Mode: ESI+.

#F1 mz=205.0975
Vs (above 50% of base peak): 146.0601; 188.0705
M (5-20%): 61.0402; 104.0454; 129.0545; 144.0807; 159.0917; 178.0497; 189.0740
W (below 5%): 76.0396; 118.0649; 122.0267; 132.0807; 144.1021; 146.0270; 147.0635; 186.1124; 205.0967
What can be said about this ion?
Tentative: Tryptophan (C11H12N2O2, [M+H]+), NC(Cc1c[nH]c2ccccc12)C(=O)O, or a close isomer. The isomer O=C(O)CNCc1c[nH]c2ccccc12 fits about as well. Compound class: Organoheterocyclic compounds / Indoles and derivatives. RT 51 s.
Peaks:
  118.0649 C8H8N+ (loss of C3H5NO2)
  132.0807 C9H10N+ (loss of C2H3NO2)
  144.0807 C10H10N+ (loss of CH3NO2)
  146.0601 C9H8NO+ (loss of C2H5NO)
  159.0917 C10H11N2+ (loss of CH2O2)
  188.0705 C11H10NO2+ (loss of NH3)
  205.0967 precursor

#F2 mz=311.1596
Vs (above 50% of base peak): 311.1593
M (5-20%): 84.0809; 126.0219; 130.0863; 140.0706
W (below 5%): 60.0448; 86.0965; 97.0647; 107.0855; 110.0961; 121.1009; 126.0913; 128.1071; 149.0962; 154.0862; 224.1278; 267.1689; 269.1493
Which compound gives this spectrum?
C15H23N2O5+; most likely C15H22N2O5 as [M+H]+. No structure assigned. Likely class: Carboxylic acids and derivatives. Confidence 0.95. RT 58 s.
Peaks:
  60.0448 C2H6NO+
  84.0809 C5H10N+
  86.0965 C5H12N+
  97.0647 C6H9O+
  107.0855 C8H11+
  110.0961 C7H12N+
  121.1009 C9H13+ (loss of C6H10N2O5)
  126.0913 C7H12NO+ (loss of C8H11NO4)
  128.1071 C7H14NO+ (loss of C8H9NO4)
  130.0863 C6H12NO2+ (loss of C9H11NO3)
  140.0706 C7H10NO2+ (loss of C8H13NO3)
  149.0962 C10H13O+ (loss of C5H10N2O4)
  154.0862 C8H12NO2+ (loss of C7H11NO3)
  224.1278 C12H18NO3+ (loss of C3H5NO2)
  269.1493 C13H21N2O4+ (loss of C2H2O)
  311.1593 precursor
Ranked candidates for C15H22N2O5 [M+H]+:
  COc1cn(CCCCC(NC(C)=O)C(=O)O)c(C)cc1=O (in silico) 0.07
  CCc1c(O)c(=O)ccn1CCCCC(NC(C)=O)C(=O)O (in silico) 0.03
  other 0.90

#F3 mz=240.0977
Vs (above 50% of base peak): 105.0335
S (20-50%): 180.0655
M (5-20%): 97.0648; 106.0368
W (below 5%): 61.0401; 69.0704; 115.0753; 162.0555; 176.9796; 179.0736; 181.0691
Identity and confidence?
Ion formula probably C10H14N3O4+. Confidence 0.58. RT 77 s.
Peaks:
  97.0648 C6H9O+ (loss of C4H5N3O3)
  105.0335 C7H5O+ (loss of C3H9N3O3)
  180.0655 C9H10NO3+ (loss of CH4N2O)
Ranked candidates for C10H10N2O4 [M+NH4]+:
  NC(=O)OC(=O)CNC(=O)c1ccccc1 (in silico) 0.13
  other 0.87

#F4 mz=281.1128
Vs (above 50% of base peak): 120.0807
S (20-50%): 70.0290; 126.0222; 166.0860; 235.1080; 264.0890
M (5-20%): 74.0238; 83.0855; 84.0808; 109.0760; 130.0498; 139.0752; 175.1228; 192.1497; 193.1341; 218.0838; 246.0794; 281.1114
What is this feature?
C13H17N2O5+; most likely C13H16N2O5 as [M+H]+. No structure assigned. Confidence 0.98. RT 62 s.
Peaks:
  70.0290 C3H4NO+
  74.0238 C2H4NO2+
  83.0855 C6H11+ (loss of C7H6N2O5)
  84.0808 C5H10N+ (loss of C8H7NO5)
  109.0760 C6H9N2+ (loss of C7H8O5)
  120.0807 C8H10N+ (loss of C5H7NO5)
  130.0498 C5H8NO3+ (loss of C8H9NO2)
  139.0752 C8H11O2+ (loss of C5H6N2O3)
  166.0860 C9H12NO2+ (loss of C4H5NO3)
  175.1228 C11H15N2+ (loss of C2H2O5)
  193.1341 C11H17N2O+ (loss of C2O4)
  235.1080 C12H15N2O3+ (loss of CH2O2)
  281.1114 precursor
Ranked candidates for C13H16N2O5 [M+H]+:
  Asp-Phe, NC(CC(=O)O)C(=O)NC(Cc1ccccc1)C(=O)O 0.09
  beta-aspartyl-phenylalanine, NC(CC(=O)NC(Cc1ccccc1)C(=O)O)C(=O)O 0.05
  other 0.86

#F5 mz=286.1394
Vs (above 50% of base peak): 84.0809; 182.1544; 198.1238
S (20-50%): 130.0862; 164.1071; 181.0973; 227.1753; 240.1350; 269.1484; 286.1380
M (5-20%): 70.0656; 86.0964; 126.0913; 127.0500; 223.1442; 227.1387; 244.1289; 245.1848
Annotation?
C12H20N3O5+ fits the precursor and fragments; [M+H]+ of C12H19N3O5. Structure not assigned. RT 73 s.
Peaks:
  70.0656 C4H8N+
  84.0809 C5H10N+
  86.0964 C5H12N+
  126.0913 C7H12NO+ (loss of C5H8N2O4)
  127.0500 C5H7N2O2+ (loss of C7H13NO3)
  130.0862 C6H12NO2+ (loss of C6H8N2O3)
  164.1071 C10H14NO+ (loss of C2H6N2O4)
  181.0973 C9H13N2O2+ (loss of C3H7NO3)
  182.1544 C11H20NO+ (loss of CN2O4)
  198.1238 C9H16N3O2+ (loss of C3H4O3)
  227.1387 C11H19N2O3+ (loss of CHNO2)
  240.1350 C11H18N3O3+ (loss of CH2O2)
  244.1289 C10H18N3O4+ (loss of C2H2O)
  286.1380 precursor

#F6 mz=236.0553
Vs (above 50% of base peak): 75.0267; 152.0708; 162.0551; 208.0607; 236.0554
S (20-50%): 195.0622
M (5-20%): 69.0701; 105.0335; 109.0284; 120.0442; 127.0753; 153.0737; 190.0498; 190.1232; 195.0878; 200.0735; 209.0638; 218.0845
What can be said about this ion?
The ion is C11H10NO5+. Confidence 0.91. RT 73 s.
Peaks:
  105.0335 C7H5O+ (loss of C4H5NO4)
  109.0284 C6H5O2+ (loss of C5H5NO3)
  120.0442 C7H6NO+ (loss of C4H4O4)
  152.0708 C8H10NO2+ (loss of C3O3)
  162.0551 C9H8NO2+ (loss of C2H2O3)
  190.0498 C10H8NO3+ (loss of CH2O2)
  208.0607 C10H10NO4+ (loss of CO)
  236.0554 precursor

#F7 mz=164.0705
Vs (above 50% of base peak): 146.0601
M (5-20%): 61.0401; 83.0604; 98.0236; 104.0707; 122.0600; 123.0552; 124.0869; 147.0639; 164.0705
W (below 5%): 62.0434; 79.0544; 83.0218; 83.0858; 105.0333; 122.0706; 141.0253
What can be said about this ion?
The ion is C9H10NO2+. Confidence 0.94. RT 68 s.
Peaks:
  98.0236 C4H4NO2+ (loss of C5H6)
  122.0600 C7H8NO+ (loss of C2H2O)
  146.0601 C9H8NO+ (loss of H2O)
  164.0705 precursor
Ranked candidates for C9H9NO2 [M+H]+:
  3-hydroxy-3-methyloxindole, CC1(O)C(=O)Nc2ccccc21 0.10
  other 0.90

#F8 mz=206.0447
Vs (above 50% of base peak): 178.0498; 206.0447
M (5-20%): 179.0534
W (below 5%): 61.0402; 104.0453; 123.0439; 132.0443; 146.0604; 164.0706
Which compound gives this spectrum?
The ion is C10H8NO4+. Likely class: Quinolines and derivatives. Confidence 1.00. RT 79 s.
Peaks:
  178.0498 C9H8NO3+ (loss of CO)
  206.0447 precursor

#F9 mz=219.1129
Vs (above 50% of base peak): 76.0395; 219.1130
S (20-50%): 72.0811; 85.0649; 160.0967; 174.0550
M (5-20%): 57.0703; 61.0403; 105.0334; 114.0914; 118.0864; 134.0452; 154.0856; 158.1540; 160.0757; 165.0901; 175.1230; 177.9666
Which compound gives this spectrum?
The ion is C12H15N2O2+. Confidence 0.98. RT 64 s.
Peaks:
  57.0703 C4H9+ (loss of C8H6N2O2)
  72.0811 C4H10N+ (loss of C8H5NO2)
  76.0395 C2H6NO2+ (loss of C10H9N)
  85.0649 C5H9O+ (loss of C7H6N2O)
  105.0334 C7H5O+ (loss of C5H10N2O)
  114.0914 C6H12NO+ (loss of C6H3NO)
  154.0856 C8H12NO2+ (loss of C4H3N)
  160.0757 C10H10NO+ (loss of C2H5NO)
  165.0901 C10H13O2+ (loss of C2H2N2)
  174.0550 C10H8NO2+ (loss of C2H7N)
  175.1230 C11H15N2+ (loss of CO2)
  219.1130 precursor

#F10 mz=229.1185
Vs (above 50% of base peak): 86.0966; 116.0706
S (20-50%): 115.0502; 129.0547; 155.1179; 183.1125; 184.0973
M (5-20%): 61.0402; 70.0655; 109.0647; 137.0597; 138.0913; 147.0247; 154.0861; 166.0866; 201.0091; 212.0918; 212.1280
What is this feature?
The ion is C10H17N2O4+. Likely class: Carboxylic acids and derivatives. Confidence 1.00. RT 61 s.
Peaks:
  70.0655 C4H8N+ (loss of C6H9NO4)
  86.0966 C5H12N+ (loss of C5H5NO4)
  109.0647 C7H9O+ (loss of C3H8N2O3)
  115.0502 C4H7N2O2+ (loss of C6H10O2)
  116.0706 C5H10NO2+ (loss of C5H7NO2)
  129.0547 C6H9O3+ (loss of C4H8N2O)
  137.0597 C8H9O2+ (loss of C2H8N2O2)
  138.0913 C8H12NO+ (loss of C2H5NO3)
  154.0861 C8H12NO2+ (loss of C2H5NO2)
  155.1179 C8H15N2O+ (loss of C2H2O3)
  166.0866 C9H12NO2+ (loss of CH5NO2)
  183.1125 C9H15N2O2+ (loss of CH2O2)
  184.0973 C9H14NO3+ (loss of CH3NO)
  212.0918 C10H14NO4+ (loss of NH3)

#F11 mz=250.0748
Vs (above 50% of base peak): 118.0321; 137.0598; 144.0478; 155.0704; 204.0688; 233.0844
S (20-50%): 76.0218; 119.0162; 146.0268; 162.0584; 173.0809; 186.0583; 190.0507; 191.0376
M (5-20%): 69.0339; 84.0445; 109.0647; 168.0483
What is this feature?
C9H16NO5S+; most likely C9H15NO5S as [M+H]+. No structure assigned. Likely class: Carboxylic acids and derivatives. Confidence 0.95. RT 69 s.
Peaks:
  69.0339 C4H5O+ (loss of C5H11NO4S)
  76.0218 C2H6NS+ (loss of C7H10O5)
  84.0445 C4H6NO+ (loss of C5H10O4S)
  109.0647 C7H9O+ (loss of C2H7NO4S)
  118.0321 C4H8NOS+ (loss of C5H8O4)
  119.0162 C4H7O2S+ (loss of C5H9NO3)
  137.0598 C8H9O2+ (loss of CH7NO3S)
  144.0478 C6H10NOS+ (loss of C3H6O4)
  146.0268 C5H8NO2S+ (loss of C4H8O3)
  155.0704 C8H11O3+ (loss of CH5NO2S)
  162.0584 C6H12NO2S+ (loss of C3H4O3)
  168.0483 C8H10NOS+ (loss of CH6O4)
  173.0809 C8H13O4+ (loss of CH3NOS)
  186.0583 C8H12NO2S+ (loss of CH2O2 + H2O)
  191.0376 C7H11O4S+ (loss of C2H5NO)
  204.0688 C8H14NO3S+ (loss of CH2O2)
Ranked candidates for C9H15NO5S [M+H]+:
  CC(=O)NC(CSCC(C)C(=O)O)C(=O)O 0.15
  3-[(2R)-2-acetamido-2-carboxyethyl]sulfanylbutanoic acid, CC(=O)NC(CSC(C)CC(=O)O)C(=O)O 0.10
  other 0.75

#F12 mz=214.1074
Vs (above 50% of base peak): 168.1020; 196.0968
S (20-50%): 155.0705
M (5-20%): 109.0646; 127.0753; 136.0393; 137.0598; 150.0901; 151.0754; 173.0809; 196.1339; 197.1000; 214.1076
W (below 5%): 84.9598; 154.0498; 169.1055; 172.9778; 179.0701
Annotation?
C10H16NO4+; most likely C10H15NO4 as [M+H]+. No structure assigned. Confidence 0.93. RT 62 s.
Peaks:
  109.0646 C7H9O+ (loss of C3H7NO3)
  127.0753 C7H11O2+ (loss of C3H5NO2)
  136.0393 C7H6NO2+ (loss of C3H10O2)
  137.0598 C8H9O2+ (loss of C2H7NO2)
  151.0754 C9H11O2+ (loss of CH5NO2)
  155.0705 C8H11O3+ (loss of C2H5NO)
  168.1020 C9H14NO2+ (loss of CH2O2)
  173.0809 C8H13O4+ (loss of C2H3N)
  179.0701 C10H11O3+ (loss of H2O + NH3)
  196.0968 C10H14NO3+ (loss of H2O)
  214.1076 precursor

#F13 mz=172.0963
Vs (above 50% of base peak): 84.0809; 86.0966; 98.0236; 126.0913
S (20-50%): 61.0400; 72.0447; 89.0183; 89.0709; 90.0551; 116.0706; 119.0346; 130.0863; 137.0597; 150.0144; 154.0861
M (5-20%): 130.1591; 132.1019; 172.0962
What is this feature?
C8H14NO3+; most likely C8H13NO3 as [M+H]+. No structure assigned. Confidence 0.93. RT 77 s.
Peaks:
  72.0447 C3H6NO+ (loss of C5H8O2)
  84.0809 C5H10N+ (loss of C3H4O3)
  86.0966 C5H12N+ (loss of C3H2O3)
  90.0551 C3H8NO2+ (loss of C5H6O)
  98.0236 C4H4NO2+ (loss of C4H10O)
  116.0706 C5H10NO2+ (loss of C3H4O)
  126.0913 C7H12NO+ (loss of CH2O2)
  130.0863 C6H12NO2+ (loss of C2H2O)
  137.0597 C8H9O2+ (loss of H2O + NH3)
  154.0861 C8H12NO2+ (loss of H2O)
  172.0962 precursor

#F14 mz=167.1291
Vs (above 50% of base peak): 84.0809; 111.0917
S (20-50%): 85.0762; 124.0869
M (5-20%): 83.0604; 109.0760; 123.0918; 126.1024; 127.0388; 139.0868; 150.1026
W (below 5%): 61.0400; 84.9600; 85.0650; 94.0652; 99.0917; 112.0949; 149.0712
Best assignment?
The ion is C8H15N4+. Confidence 1.00. RT 69 s.
Peaks:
  83.0604 C4H7N2+ (loss of C4H8N2)
  84.0809 C5H10N+ (loss of C3H5N3)
  85.0762 C4H9N2+ (loss of C4H6N2)
  94.0652 C6H8N+ (loss of C2H7N3)
  109.0760 C6H9N2+ (loss of C2H6N2)
  111.0917 C6H11N2+ (loss of C2H4N2)
  123.0918 C7H11N2+ (loss of CH4N2)
  124.0869 C6H10N3+ (loss of C2H5N)
  126.1024 C6H12N3+ (loss of C2H3N)
  150.1026 C8H12N3+ (loss of NH3)

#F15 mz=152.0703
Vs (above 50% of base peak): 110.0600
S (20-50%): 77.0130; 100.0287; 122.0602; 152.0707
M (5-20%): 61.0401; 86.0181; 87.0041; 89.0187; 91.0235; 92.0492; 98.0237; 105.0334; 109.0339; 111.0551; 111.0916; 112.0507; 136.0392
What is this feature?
C8H10NO2+; most likely C8H9NO2 as [M+H]+. No structure assigned. Confidence 0.90. RT 81 s.
Peaks:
  92.0492 C6H6N+ (loss of C2H4O2)
  98.0237 C4H4NO2+ (loss of C4H6)
  105.0334 C7H5O+ (loss of CH5NO)
  110.0600 C6H8NO+ (loss of C2H2O)
  122.0602 C7H8NO+ (loss of CH2O)
  136.0392 C7H6NO2+ (loss of CH4)
  152.0707 precursor
Ranked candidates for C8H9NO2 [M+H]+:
  Acetaminophen, CC(=O)Nc1ccc(O)cc1 0.18
  3-Acetamidophenol, CC(=O)Nc1cccc(O)c1 0.07
  4H-azepin-6-yl acetate, CC(=O)OC1=CCC=CN=C1 0.04
  other 0.71

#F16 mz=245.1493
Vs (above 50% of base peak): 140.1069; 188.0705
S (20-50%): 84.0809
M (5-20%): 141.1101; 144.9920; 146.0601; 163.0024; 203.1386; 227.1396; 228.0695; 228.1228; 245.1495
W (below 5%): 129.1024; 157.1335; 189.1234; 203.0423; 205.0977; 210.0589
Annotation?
C11H21N2O4+; most likely C11H20N2O4 as [M+H]+. No structure assigned. Likely class: Carboxylic acids and derivatives. Confidence 0.97. RT 55 s.
Peaks:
  84.0809 C5H10N+ (loss of C6H11NO4)
  129.1024 C6H13N2O+ (loss of C5H8O3)
  140.1069 C8H14NO+ (loss of C3H7NO3)
  146.0601 C9H8NO+ (loss of C2H13NO3)
  157.1335 C8H17N2O+ (loss of C3H4O3)
  203.1386 C9H19N2O3+ (loss of C2H2O)
  227.1396 C11H19N2O3+ (loss of H2O)
  228.1228 C11H18NO4+ (loss of NH3)
  245.1495 precursor
Ranked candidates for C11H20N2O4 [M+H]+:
  2-acetamido-6-(propanoylamino)hexanoic acid, CCC(=O)NCCCCC(NC(C)=O)C(=O)O (in silico) 0.15
  other 0.85

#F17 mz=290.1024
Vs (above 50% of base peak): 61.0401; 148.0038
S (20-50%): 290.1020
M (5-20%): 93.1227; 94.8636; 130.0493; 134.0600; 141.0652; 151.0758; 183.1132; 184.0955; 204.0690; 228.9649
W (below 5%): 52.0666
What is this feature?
C10H21NNaO5S+; most likely C10H21NO5S as [M+Na]+. No structure assigned. Likely class: Fatty Acyls. Another ion of the same compound would help confirm this. Confidence 0.90. RT 64 s.
Peaks:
  130.0493 C5H8NO3+ (loss of C5H13NaO2S)
  134.0600 C8H8NO+ (loss of C2H13NaO4S)
  151.0758 C9H11O2+ (loss of CH10NNaO3S)
  204.0690 C8H14NO3S+ (loss of C2H7NaO2)
  290.1020 precursor

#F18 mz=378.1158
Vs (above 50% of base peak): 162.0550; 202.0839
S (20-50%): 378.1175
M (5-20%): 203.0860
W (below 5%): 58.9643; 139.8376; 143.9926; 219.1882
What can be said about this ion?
C16H21NNaO8+; most likely C16H21NO8 as [M+Na]+. No structure assigned. Likely class: Organooxygen compounds. Another ion of the same compound would help confirm this. Confidence 0.90. RT 51 s.
Peaks:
  162.0550 C9H8NO2+
  202.0839 C10H13NNaO2+ (loss of C6H8O6)
  378.1175 precursor

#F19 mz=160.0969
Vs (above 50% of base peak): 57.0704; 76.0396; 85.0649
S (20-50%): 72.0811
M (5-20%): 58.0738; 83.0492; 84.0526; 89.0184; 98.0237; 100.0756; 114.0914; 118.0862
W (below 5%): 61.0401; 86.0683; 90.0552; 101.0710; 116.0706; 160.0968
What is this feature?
The ion is C7H14NO3+. Likely class: Carboxylic acids and derivatives. Confidence 1.00. RT 53 s.
Peaks:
  57.0704 C4H9+ (loss of C3H5NO3)
  72.0811 C4H10N+ (loss of C3H4O3)
  76.0396 C2H6NO2+ (loss of C5H8O)
  83.0492 C5H7O+ (loss of C2H7NO2)
  85.0649 C5H9O+ (loss of C2H5NO2)
  98.0237 C4H4NO2+ (loss of C3H10O)
  100.0756 C5H10NO+ (loss of C2H4O2)
  114.0914 C6H12NO+ (loss of CH2O2)
  118.0862 C5H12NO2+ (loss of C2H2O)
  160.0968 precursor

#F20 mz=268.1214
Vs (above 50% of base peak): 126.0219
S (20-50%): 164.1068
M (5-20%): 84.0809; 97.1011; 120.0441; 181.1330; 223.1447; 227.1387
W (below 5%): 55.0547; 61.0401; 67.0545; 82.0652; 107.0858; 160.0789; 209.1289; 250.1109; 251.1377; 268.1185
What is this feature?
C10H22NO5S+; most likely C10H21NO5S as [M+H]+. No structure assigned. Likely class: Fatty Acyls. Confidence 0.92. RT 64 s.
Peaks:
  84.0809 C5H10N+ (loss of C5H12O5S)
  97.1011 C7H13+ (loss of C3H9NO5S)
  120.0441 C7H6NO+ (loss of C3H16O4S)
  126.0219 C2H8NO3S+ (loss of C8H14O2)
  164.1068 C10H14NO+ (loss of H8O4S)
  268.1185 precursor

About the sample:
Organism: Rattus norvegicus
Mass spectrometer: Q Exactive
Preparation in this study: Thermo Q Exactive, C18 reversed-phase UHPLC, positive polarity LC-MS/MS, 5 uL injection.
Material: urine
Method: C18 RP-UHPLC, Q Exactive, positive mode
Tags: Urine, Plasma, metabolomics
